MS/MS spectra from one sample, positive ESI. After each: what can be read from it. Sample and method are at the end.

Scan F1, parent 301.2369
218.1462 : 14.1;
217.1434 : 93.4 [C11H21O4+ (C6H12 lost)];
203.1271 : 6.4 [C10H19O4+ (C7H14 lost)];
199.1349 : 32.0;
189.1260 : 7.6;
181.1219 : 8.0;
171.1382 : 6.4 [C10H19O2+ (C7H14O2 lost)];
163.1114 : 13.5 [C11H15O+ (C6H18O3 lost)];
154.1261 : 5.0;
153.1268 : 100.0 [C10H17O+ (C7H16O3 lost)];
146.9928 : 3.8;
145.1013 : 13.5 [C11H13+ (C6H20O4 lost)]
Result: Ion C17H33O4+, likely [M+H]+ of C17H32O4; structure open. Class: Fatty Acyls. Eluted at 3.9 min.
Structure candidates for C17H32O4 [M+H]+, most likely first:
  dipropan-2-yl undecanedioate, CC(C)OC(=O)CCCCCCCCCC(=O)OC(C)C (18%)
  11-hexoxy-11-oxoundecanoic acid, CCCCCCOC(=O)CCCCCCCCCC(=O)O (12%)
  other (70%)

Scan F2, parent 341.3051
265.2530 : 20.1 [C18H33O+ (C3H8O2 lost)];
263.2366 : 37.5 [C18H31O+ (C3H10O2 lost)];
247.2422 : 38.8 [C18H31+ (C3H10O3 lost)];
245.2265 : 88.6 [C18H29+ (C3H12O3 lost)];
219.2098 : 18.6;
193.1586 : 16.6;
191.1797 : 17.1;
189.1627 : 35.4;
181.1584 : 20.1 [C12H21O+ (C9H20O2 lost)];
179.1425 : 24.2 [C12H19O+ (C9H22O2 lost)];
177.1635 : 32.6 [C13H21+ (C8H20O3 lost)];
175.1476 : 52.1 [C13H19+ (C8H22O3 lost)];
167.1426 : 21.6 [C11H19O+ (C10H22O2 lost)];
165.1629 : 19.5 [C12H21+ (C9H20O3 lost)];
165.1270 : 29.6 [C11H17O+ (C10H24O2 lost)];
163.1474 : 64.8 [C12H19+ (C9H22O3 lost)];
161.1321 : 81.2 [C12H17+ (C9H24O3 lost)];
153.1268 : 21.7 [C10H17O+ (C11H24O2 lost)];
151.1467 : 17.7;
151.1120 : 35.1 [C10H15O+ (C11H26O2 lost)];
149.1318 : 78.1;
147.1162 : 100.0 [C11H15+ (C10H26O3 lost)]
Result: Ion C21H41O3+, likely [M+H]+ of C21H40O3; structure open. Class: Fatty Acyls. Eluted at 4.7 min.
Structure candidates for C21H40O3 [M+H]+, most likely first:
  12-propan-2-yloxyoctadec-9-enoic acid, CCCCCCC(CC=CCCCCCCCC(=O)O)OC(C)C (10%)
  other (90%)

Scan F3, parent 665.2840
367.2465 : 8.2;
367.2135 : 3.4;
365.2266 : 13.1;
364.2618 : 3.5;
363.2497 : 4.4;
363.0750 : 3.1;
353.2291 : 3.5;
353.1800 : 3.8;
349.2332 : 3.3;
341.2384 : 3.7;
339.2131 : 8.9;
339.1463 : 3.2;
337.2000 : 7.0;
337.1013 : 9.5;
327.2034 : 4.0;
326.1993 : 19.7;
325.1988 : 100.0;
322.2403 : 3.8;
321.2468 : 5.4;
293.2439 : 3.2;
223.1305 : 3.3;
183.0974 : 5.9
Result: Unknown. Eluted at 2.1 min.

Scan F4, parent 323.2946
263.2372 : 29.4 [C18H31O+ (C3H8O lost)];
246.2298 : 9.9;
245.2263 : 69.4 [C18H29+ (C3H10O2 lost)];
221.2257 : 15.6 [C16H29+ (C5H10O2 lost)];
219.2096 : 15.2 [C16H27+ (C5H12O2 lost)];
203.1799 : 11.5;
193.1578 : 14.3 [C13H21O+ (C8H18O lost)];
189.1629 : 23.5;
181.1580 : 11.8 [C12H21O+ (C9H18O lost)];
179.1785 : 12.8 [C13H23+ (C8H16O2 lost)];
179.1424 : 22.4 [C12H19O+ (C9H20O lost)];
175.1478 : 40.7 [C13H19+ (C8H20O2 lost)];
165.1630 : 11.5 [C12H21+ (C9H18O2 lost)];
165.1271 : 21.6 [C11H17O+ (C10H22O lost)];
163.1475 : 32.1 [C12H19+ (C9H20O2 lost)];
161.1322 : 80.5 [C12H17+ (C9H22O2 lost)];
153.1266 : 12.0 [C10H17O+ (C11H22O lost)];
151.1472 : 12.1 [C11H19+ (C10H20O2 lost)];
151.1111 : 33.3 [C10H15O+ (C11H24O lost)];
149.1319 : 47.3;
148.1196 : 10.6;
147.1164 : 100.0 [C11H15+ (C10H24O2 lost)]
Result: The ion is C21H39O2+. Class: Fatty Acyls. Eluted at 4.7 min.

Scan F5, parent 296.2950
296.2947 : 79.0 [precursor];
279.2681 : 43.3 [C19H35O+ (NH3 lost)];
278.2839 : 17.2 [C19H36N+ (H2O lost)];
262.2605 : 10.1;
261.2576 : 49.4 [C19H33+ (H2O + NH3 lost)];
255.2879 : 12.2;
254.2845 : 70.3 [C17H36N+ (C2H2O lost)];
240.2326 : 13.1 [C15H30NO+ (C4H8 lost)];
228.2310 : 10.7 [C14H30NO+ (C5H8 lost)];
226.2172 : 9.5 [C14H28NO+ (C5H10 lost)];
212.2381 : 12.8;
205.1955 : 19.5;
198.1838 : 11.4;
191.1786 : 19.6;
181.1591 : 17.2 [C12H21O+ (C7H17N lost)];
177.1629 : 30.6;
170.1536 : 16.1 [C10H20NO+ (C9H18 lost)];
167.1431 : 16.9 [C11H19O+ (C8H19N lost)];
163.1482 : 51.4;
156.1376 : 24.9 [C9H18NO+ (C10H20 lost)];
153.1272 : 33.9 [C10H17O+ (C9H21N lost)];
149.1320 : 100.0
Result: The ion is C19H38NO+. Eluted at 4.7 min.

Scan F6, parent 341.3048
264.2445 : 10.2;
263.2372 : 44.2 [C18H31O+ (C3H10O2 lost)];
246.2341 : 14.7 [C18H30+•];
245.2259 : 69.3 [C18H29+ (C3H12O3 lost)];
221.2267 : 17.3 [C16H29+ (C5H12O3 lost)];
219.2098 : 23.1;
207.1748 : 12.3;
203.1785 : 13.7;
193.1582 : 19.5;
189.1629 : 26.2;
181.1582 : 16.4 [C12H21O+ (C9H20O2 lost)];
179.1769 : 12.0;
179.1411 : 28.5;
175.1472 : 52.1 [C13H19+ (C8H22O3 lost)];
165.1631 : 14.8 [C12H21+ (C9H20O3 lost)];
165.1259 : 25.2;
163.1464 : 42.8;
161.1323 : 70.5 [C12H17+ (C9H24O3 lost)];
151.1467 : 16.0;
151.1113 : 36.5 [C10H15O+ (C11H26O2 lost)];
149.1317 : 52.4;
147.1157 : 100.0 [C11H15+ (C10H26O3 lost)]
Result: Ion C21H41O3+, likely [M+H]+ of C21H40O3; structure open. Class: Fatty Acyls. Eluted at 4.3 min.
Structure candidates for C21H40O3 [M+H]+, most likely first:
  12-propan-2-yloxyoctadec-9-enoic acid, CCCCCCC(CC=CCCCCCCCC(=O)O)OC(C)C (10%)
  other (90%)

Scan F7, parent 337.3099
263.2371 : 37.2 [C18H31O+ (C4H10O lost)];
245.2261 : 88.1;
221.2274 : 23.6;
219.2107 : 17.0 [C16H27+ (C6H14O2 lost)];
207.1739 : 7.2 [C14H23O+ (C8H18O lost)];
203.1793 : 9.9;
193.1583 : 16.8 [C13H21O+ (C9H20O lost)];
189.1615 : 29.8;
181.1571 : 8.6;
179.1783 : 17.2 [C13H23+ (C9H18O2 lost)];
179.1429 : 16.0 [C12H19O+ (C10H22O lost)];
177.1620 : 13.4;
175.1470 : 67.5 [C13H19+ (C9H22O2 lost)];
167.1434 : 10.8 [C11H19O+ (C11H22O lost)];
165.1623 : 19.9;
165.1259 : 25.1;
163.1467 : 24.4;
161.1317 : 72.6 [C12H17+ (C10H24O2 lost)];
151.1472 : 18.0 [C11H19+ (C11H22O2 lost)];
151.1109 : 55.7 [C10H15O+ (C12H26O lost)];
149.1320 : 56.3;
147.1158 : 100.0 [C11H15+ (C11H26O2 lost)]
Result: Ion C22H41O2+, likely [M+H]+ of C22H40O2; structure open. Class: Fatty Acyls. Eluted at 4.7 min.

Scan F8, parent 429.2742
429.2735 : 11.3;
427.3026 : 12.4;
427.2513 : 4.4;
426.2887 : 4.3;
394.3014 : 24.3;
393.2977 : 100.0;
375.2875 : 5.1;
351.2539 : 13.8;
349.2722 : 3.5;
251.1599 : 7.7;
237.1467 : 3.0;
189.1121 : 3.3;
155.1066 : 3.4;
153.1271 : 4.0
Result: No confident match or formula. Eluted at 4.3 min.

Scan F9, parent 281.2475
279.2652 : 8.9;
263.2362 : 13.0 [C18H31O+ (H2O lost)];
246.2286 : 9.8;
245.2252 : 44.8 [C18H29+ (2 H2O lost)];
221.2256 : 19.3 [C16H29+ (C2H4O2 lost)];
219.2115 : 13.6;
211.1343 : 15.5;
189.1633 : 22.1;
179.1433 : 13.4 [C12H19O+ (C6H14O lost)];
177.1635 : 12.9 [C13H21+ (C5H12O2 lost)];
175.1486 : 35.2;
165.1637 : 9.3 [C12H21+ (C6H12O2 lost)];
165.1278 : 22.0 [C11H17O+ (C7H16O lost)];
163.1481 : 42.1 [C12H19+ (C6H14O2 lost)];
161.1315 : 49.9;
153.1253 : 15.0;
152.1154 : 9.2;
151.1111 : 16.2 [C10H15O+ (C8H18O lost)];
149.1319 : 53.6;
148.1198 : 13.3;
147.1164 : 100.0 [C11H15+ (C7H18O2 lost)];
145.0988 : 7.8
Result: Ion C18H33O2+, likely [M+H]+ of C18H32O2; structure open. Eluted at 4.7 min.

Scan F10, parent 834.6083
431.2766 : 20.3 [C26H39O5+];
427.3211 : 8.2 [C28H43O3+];
426.3249 : 24.2;
392.2909 : 4.3;
391.2882 : 7.4;
375.2750 : 7.7 [C20H39O6+];
374.2762 : 19.1;
373.2737 : 100.0 [C24H37O3+];
357.2722 : 4.1;
356.2640 : 23.2;
355.2638 : 92.7 [C24H35O2+]
Result: The ion is C48H84NO10+. Class: Steroids and steroid derivatives. Eluted at 1.2 min.

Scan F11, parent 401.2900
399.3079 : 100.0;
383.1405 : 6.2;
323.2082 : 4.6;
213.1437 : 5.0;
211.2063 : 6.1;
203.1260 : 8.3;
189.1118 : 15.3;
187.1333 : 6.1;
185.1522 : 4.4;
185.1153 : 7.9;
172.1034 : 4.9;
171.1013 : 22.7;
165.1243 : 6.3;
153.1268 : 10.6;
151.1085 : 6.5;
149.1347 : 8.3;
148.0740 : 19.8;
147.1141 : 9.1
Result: No confident match or formula. Eluted at 3.9 min.

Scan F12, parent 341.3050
263.2367 : 53.9 [C18H31O+ (C3H10O2 lost)];
246.2297 : 20.9;
245.2259 : 94.7 [C18H29+ (C3H12O3 lost)];
221.2264 : 13.8 [C16H29+ (C5H12O3 lost)];
219.2105 : 16.9;
193.1579 : 17.6;
189.1631 : 34.0;
181.1581 : 12.1 [C12H21O+ (C9H20O2 lost)];
179.1779 : 15.6;
179.1428 : 25.1 [C12H19O+ (C9H22O2 lost)];
177.1639 : 13.0 [C13H21+ (C8H20O3 lost)];
175.1475 : 52.1 [C13H19+ (C8H22O3 lost)];
167.1430 : 16.6 [C11H19O+ (C10H22O2 lost)];
165.1633 : 15.4 [C12H21+ (C9H20O3 lost)];
165.1271 : 26.4 [C11H17O+ (C10H24O2 lost)];
163.1474 : 46.6 [C12H19+ (C9H22O3 lost)];
161.1319 : 81.8 [C12H17+ (C9H24O3 lost)];
153.1268 : 14.9 [C10H17O+ (C11H24O2 lost)];
151.1474 : 19.4 [C11H19+ (C10H22O3 lost)];
151.1111 : 37.4 [C10H15O+ (C11H26O2 lost)];
149.1315 : 59.8;
147.1161 : 100.0 [C11H15+ (C10H26O3 lost)]
Result: Ion C21H41O3+, likely [M+H]+ of C21H40O3; structure open. Class: Fatty Acyls. Eluted at 4.6 min.
Structure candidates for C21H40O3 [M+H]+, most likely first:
  12-propan-2-yloxyoctadec-9-enoic acid, CCCCCCC(CC=CCCCCCCCC(=O)O)OC(C)C (10%)
  other (90%)

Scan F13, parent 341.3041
263.2368 : 42.6 [C18H31O+ (C3H10O2 lost)];
246.2285 : 14.8;
245.2260 : 79.0 [C18H29+ (C3H12O3 lost)];
221.2258 : 19.8 [C16H29+ (C5H12O3 lost)];
207.1731 : 17.9;
203.1791 : 9.9;
193.1578 : 11.1;
189.1618 : 27.8;
179.1440 : 26.9;
175.1480 : 33.9 [C13H19+ (C8H22O3 lost)];
173.1344 : 16.2;
167.1419 : 17.0 [C11H19O+ (C10H22O2 lost)];
165.1266 : 24.8 [C11H17O+ (C10H24O2 lost)];
163.1474 : 18.4 [C12H19+ (C9H22O3 lost)];
162.1360 : 10.2;
161.1330 : 66.0 [C12H17+ (C9H24O3 lost)];
153.1266 : 9.6 [C10H17O+ (C11H24O2 lost)];
151.1447 : 13.8;
151.1121 : 34.3 [C10H15O+ (C11H26O2 lost)];
149.1317 : 37.8;
148.1205 : 9.0;
147.1159 : 100.0 [C11H15+ (C10H26O3 lost)]
Result: Ion C21H41O3+, likely [M+H]+ of C21H40O3; structure open. Class: Fatty Acyls. Eluted at 4.1 min.
Structure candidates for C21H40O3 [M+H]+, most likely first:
  12-propan-2-yloxyoctadec-9-enoic acid, CCCCCCC(CC=CCCCCCCCC(=O)O)OC(C)C (10%)
  other (90%)

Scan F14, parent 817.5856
465.2508 : 4.8;
391.2878 : 5.0;
374.2798 : 14.9 [C24H38O3+•];
373.2719 : 60.0 [C24H37O3+];
357.2737 : 5.8;
356.2676 : 36.1;
355.2639 : 100.0 [C24H35O2+];
273.1852 : 3.9
Result: The ion is C48H81O10+. Class: Steroids and steroid derivatives. Eluted at 1.1 min.
Structure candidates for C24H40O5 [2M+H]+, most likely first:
  cholic acid, CC(CCC(=O)O)C1CCC2C3C(O)CC4CC(O)CCC4(C)C3CC(O)C12C (30%)
  other (70%)

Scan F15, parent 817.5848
374.2766 : 12.4;
373.2731 : 57.9 [C24H37O3+];
357.2668 : 6.3;
356.2666 : 27.0;
355.2628 : 100.0 [C24H35O2+];
355.2026 : 3.0;
337.2540 : 6.8
Result: The ion is C48H81O10+. Class: Steroids and steroid derivatives. Eluted at 1.1 min.
Structure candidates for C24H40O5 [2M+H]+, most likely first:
  cholic acid, CC(CCC(=O)O)C1CCC2C3C(O)CC4CC(O)CCC4(C)C3CC(O)C12C (30%)
  other (70%)

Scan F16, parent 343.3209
266.2578 : 9.9;
265.2531 : 63.5 [C18H33O+ (C3H10O2 lost)];
248.2448 : 14.9;
247.2422 : 100.0 [C18H31+ (C3H12O3 lost)];
245.2245 : 6.9;
223.2055 : 10.0;
209.1886 : 10.1;
205.1963 : 22.4;
195.1734 : 22.5;
191.1794 : 31.9;
181.1582 : 23.0 [C12H21O+ (C9H22O2 lost)];
178.1646 : 7.7;
177.1637 : 46.6 [C13H21+ (C8H22O3 lost)];
167.1429 : 28.5 [C11H19O+ (C10H24O2 lost)];
164.1506 : 8.7;
163.1475 : 70.4 [C12H19+ (C9H24O3 lost)];
154.1315 : 6.8;
153.1268 : 49.0 [C10H17O+ (C11H26O2 lost)];
151.1482 : 9.2 [C11H19+ (C10H24O3 lost)];
150.1359 : 15.6;
149.1317 : 88.3;
147.1129 : 6.3
Result: Ion C21H43O3+, likely [M+H]+ of C21H42O3; structure open. Class: Fatty Acyls. Eluted at 4.7 min.

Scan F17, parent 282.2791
282.2794 : 89.1 [precursor];
265.2525 : 49.1 [C18H33O+ (NH3 lost)];
248.2448 : 15.4;
247.2415 : 50.8 [C18H31+ (H2O + NH3 lost)];
241.2711 : 15.3;
240.2687 : 64.3 [C16H34N+ (C2H2O lost)];
212.2014 : 13.7 [C13H26NO+ (C5H10 lost)];
209.1911 : 10.7;
198.2206 : 15.0 [C13H28N+ (C5H8O lost)];
191.1802 : 26.0;
184.1693 : 11.1 [C11H22NO+ (C7H14 lost)];
177.1622 : 30.2;
175.1474 : 11.1;
167.1422 : 15.3 [C11H19O+ (C7H17N lost)];
163.1470 : 56.3;
161.1324 : 10.5;
156.1381 : 26.4 [C9H18NO+ (C9H18 lost)];
153.1274 : 17.8 [C10H17O+ (C8H19N lost)];
151.1483 : 10.6 [C11H19+ (C7H17NO lost)];
150.1335 : 13.7;
149.1317 : 100.0;
147.1160 : 20.3 [C11H15+ (C7H21NO lost)]
Result: Ion C18H36NO+, likely [M+H]+ of C18H35NO; structure open. Eluted at 4.3 min.

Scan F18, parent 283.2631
265.2549 : 6.1;
247.2423 : 36.4 [C18H31+ (2 H2O lost)];
205.1947 : 13.4 [C15H25+ (C3H10O2 lost)];
195.1714 : 5.7;
191.1779 : 32.7;
181.1599 : 11.8;
177.1633 : 30.2;
168.1474 : 6.2;
167.1375 : 13.6;
165.1636 : 6.3 [C12H21+ (C6H14O2 lost)];
164.1515 : 6.7;
163.1484 : 76.9;
154.1318 : 5.7;
153.1648 : 5.5;
153.1279 : 30.8 [C10H17O+ (C8H18O lost)];
151.1474 : 8.5 [C11H19+ (C7H16O2 lost)];
150.1363 : 10.7;
149.1313 : 100.0;
147.1162 : 5.6 [C11H15+ (C7H20O2 lost)]
Result: The ion is C18H35O2+. Possibly formed in the source. Eluted at 3.2 min.

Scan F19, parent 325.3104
284.2960 : 10.0;
265.2527 : 27.6 [C18H33O+ (C3H8O lost)];
247.2416 : 45.7 [C18H31+ (C3H10O2 lost)];
223.2099 : 7.2;
209.1897 : 13.5 [C14H25O+ (C7H16O lost)];
205.1911 : 6.6;
195.1734 : 15.8 [C13H23O+ (C8H18O lost)];
191.1813 : 28.5;
181.1575 : 13.5 [C12H21O+ (C9H20O lost)];
177.1641 : 32.8 [C13H21+ (C8H20O2 lost)];
175.1487 : 6.1 [C13H19+ (C8H22O2 lost)];
167.1430 : 26.5 [C11H19O+ (C10H22O lost)];
165.1626 : 8.0 [C12H21+ (C9H20O2 lost)];
164.1535 : 7.6;
163.1477 : 54.9 [C12H19+ (C9H22O2 lost)];
161.1311 : 6.1;
157.1215 : 10.4 [C9H17O2+ (C12H24 lost)];
153.1267 : 40.1 [C10H17O+ (C11H24O lost)];
151.1463 : 10.9;
150.1348 : 14.3;
149.1319 : 100.0;
147.1149 : 13.2
Result: Ion C21H41O2+, likely [M+H]+ of C21H40O2; structure open. Class: Fatty Acyls. Eluted at 4.7 min.

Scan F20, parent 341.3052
263.2376 : 44.5 [C18H31O+ (C3H10O2 lost)];
246.2291 : 18.4;
245.2262 : 100.0 [C18H29+ (C3H12O3 lost)];
221.2247 : 20.9;
219.2099 : 15.4;
207.1731 : 13.6;
203.1801 : 14.5;
193.1564 : 16.5;
189.1641 : 24.5;
179.1429 : 20.8 [C12H19O+ (C9H22O2 lost)];
177.1630 : 9.6 [C13H21+ (C8H20O3 lost)];
175.1474 : 46.3 [C13H19+ (C8H22O3 lost)];
165.1628 : 15.4 [C12H21+ (C9H20O3 lost)];
165.1269 : 37.4 [C11H17O+ (C10H24O2 lost)];
163.1473 : 43.4 [C12H19+ (C9H22O3 lost)];
162.1373 : 19.3;
161.1315 : 63.9 [C12H17+ (C9H24O3 lost)];
151.1461 : 14.5;
151.1110 : 39.0 [C10H15O+ (C11H26O2 lost)];
149.1322 : 55.6;
148.1171 : 10.9;
147.1161 : 95.0 [C11H15+ (C10H26O3 lost)]
Result: Ion C21H41O3+, likely [M+H]+ of C21H40O3; structure open. Class: Fatty Acyls. Eluted at 4.3 min.
Structure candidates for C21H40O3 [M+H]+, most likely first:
  12-propan-2-yloxyoctadec-9-enoic acid, CCCCCCC(CC=CCCCCCCCC(=O)O)OC(C)C (10%)
  other (90%)

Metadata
Instrument: maXis
Method: LC-MS/MS, maXis Q-ToF, positive mode
Material: synthetic acyl ester mixture with fatty acid C19:1
Run type: standard
Study: Synthetic mixtures of acyl esters
